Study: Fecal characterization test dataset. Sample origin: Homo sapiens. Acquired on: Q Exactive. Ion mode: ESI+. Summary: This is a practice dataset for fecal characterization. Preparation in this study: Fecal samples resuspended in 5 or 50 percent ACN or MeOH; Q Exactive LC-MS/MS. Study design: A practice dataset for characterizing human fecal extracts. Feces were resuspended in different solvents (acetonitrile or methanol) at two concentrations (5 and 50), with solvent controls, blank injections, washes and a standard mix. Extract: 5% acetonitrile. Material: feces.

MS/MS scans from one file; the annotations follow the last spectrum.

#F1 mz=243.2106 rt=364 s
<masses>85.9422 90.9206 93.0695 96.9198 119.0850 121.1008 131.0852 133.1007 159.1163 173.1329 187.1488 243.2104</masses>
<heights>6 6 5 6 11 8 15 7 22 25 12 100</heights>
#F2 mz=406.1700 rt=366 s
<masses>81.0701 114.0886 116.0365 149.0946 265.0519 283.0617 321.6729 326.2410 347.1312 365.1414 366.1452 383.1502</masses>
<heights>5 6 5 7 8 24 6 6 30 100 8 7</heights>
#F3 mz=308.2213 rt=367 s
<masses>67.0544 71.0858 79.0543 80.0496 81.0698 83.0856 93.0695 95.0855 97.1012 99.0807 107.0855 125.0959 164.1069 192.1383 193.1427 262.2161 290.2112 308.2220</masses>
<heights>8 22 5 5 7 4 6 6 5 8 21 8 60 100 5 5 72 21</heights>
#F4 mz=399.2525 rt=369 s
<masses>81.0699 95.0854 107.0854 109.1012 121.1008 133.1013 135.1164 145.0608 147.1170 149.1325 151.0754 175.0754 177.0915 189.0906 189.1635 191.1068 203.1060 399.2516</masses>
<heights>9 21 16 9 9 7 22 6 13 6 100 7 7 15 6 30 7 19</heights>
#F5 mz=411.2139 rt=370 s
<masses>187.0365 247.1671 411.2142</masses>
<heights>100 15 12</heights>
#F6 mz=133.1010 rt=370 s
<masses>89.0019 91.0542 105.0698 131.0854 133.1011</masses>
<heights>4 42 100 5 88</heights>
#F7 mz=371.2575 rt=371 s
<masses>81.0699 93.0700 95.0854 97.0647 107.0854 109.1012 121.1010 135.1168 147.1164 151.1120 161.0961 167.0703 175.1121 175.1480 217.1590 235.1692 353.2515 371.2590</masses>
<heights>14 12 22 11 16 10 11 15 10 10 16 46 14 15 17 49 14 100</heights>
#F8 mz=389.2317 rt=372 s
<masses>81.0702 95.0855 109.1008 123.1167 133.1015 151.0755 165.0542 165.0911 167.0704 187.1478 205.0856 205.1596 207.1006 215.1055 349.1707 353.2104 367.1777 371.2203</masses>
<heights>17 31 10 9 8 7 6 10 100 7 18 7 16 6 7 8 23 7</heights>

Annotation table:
F1 (243.2106): Ion formula C18H27+; adduct and structure open. Confidence 0.98.
Peak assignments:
  243.2104 C18H27+ (precursor)
  187.1488 C14H19+
  173.1329 C13H17+
  159.1163 C12H15+
  133.1007 C10H13+
  131.0852 C10H11+
  121.1008 C9H13+
  119.0850 C9H11+
  93.0695 C7H9+
F2 (406.1700): Not annotated.
F3 (308.2213): Ion formula C18H30NO3+; adduct and structure open. Confidence 0.99.
Peak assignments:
  308.2220 C18H30NO3+ (precursor)
  290.2112 C18H28NO2+
  262.2161 C17H28NO+
  192.1383 C12H18NO+
  164.1069 C10H14NO+
  125.0959 C8H13O+
  107.0855 C8H11+
  99.0807 C6H11O+
  97.1012 C7H13+
  95.0855 C7H11+
  93.0695 C7H9+
  83.0856 C6H11+
  81.0698 C6H9+
  80.0496 C5H6N+
  79.0543 C6H7+
  71.0858 C5H11+
  67.0544 C5H7+
F4 (399.2525): Ion formula C25H35O4+; adduct and structure open. Class: Prenol lipids. Confidence 1.00.
Peak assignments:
  399.2516 C25H35O4+ (precursor)
  203.1060 C13H15O2+
  191.1068 C12H15O2+
  189.1635 C14H21+
  189.0906 C12H13O2+
  177.0915 C11H13O2+
  175.0754 C11H11O2+
  151.0754 C9H11O2+
  149.1325 C11H17+
  147.1170 C11H15+
  135.1164 C10H15+
  133.1013 C10H13+
  121.1008 C9H13+
  109.1012 C8H13+
  107.0854 C8H11+
  95.0854 C7H11+
  81.0699 C6H9+
F5 (411.2139): Ion C23H32NaO5+, likely [M+Na]+ of C23H32O5; structure open.
Peak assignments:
  411.2142 C23H32NaO5+ (precursor)
  247.1671 C14H24NaO2+
  187.0365 C9H8NaO3+
F6 (133.1010): Ion formula C10H13+; adduct and structure open. Confidence 1.00.
Peak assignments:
  133.1011 C10H13+ (precursor)
  105.0698 C8H9+
  91.0542 C7H7+
F7 (371.2575): C24H34O3, [M+H]+: CC(CCC(=O)O)C1CCC2C3=CC=C4CC(=O)CCC4(C)C3CCC21C or an isomer (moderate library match).
Peak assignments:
  371.2590 C24H35O3+ (precursor)
  235.1692 C15H23O2+
  217.1590 C15H21O+
  175.1480 C13H19+
  175.1121 C12H15O+
  161.0961 C11H13O+
  147.1164 C11H15+
  135.1168 C10H15+
  121.1010 C9H13+
  107.0854 C8H11+
  97.0647 C6H9O+
  95.0854 C7H11+
F8 (389.2317): Ion formula C23H33O5+; adduct and structure open. Confidence 0.99.
Peak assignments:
  371.2203 C23H31O4+
  353.2104 C23H29O3+
  207.1006 C12H15O3+
  205.0856 C12H13O3+
  187.1478 C14H19+
  167.0704 C9H11O3+
  165.0911 C10H13O2+
  165.0542 C9H9O3+
  151.0755 C9H11O2+
  133.1015 C10H13+
  123.1167 C9H15+
  109.1008 C8H13+
  95.0855 C7H11+
  81.0702 C6H9+
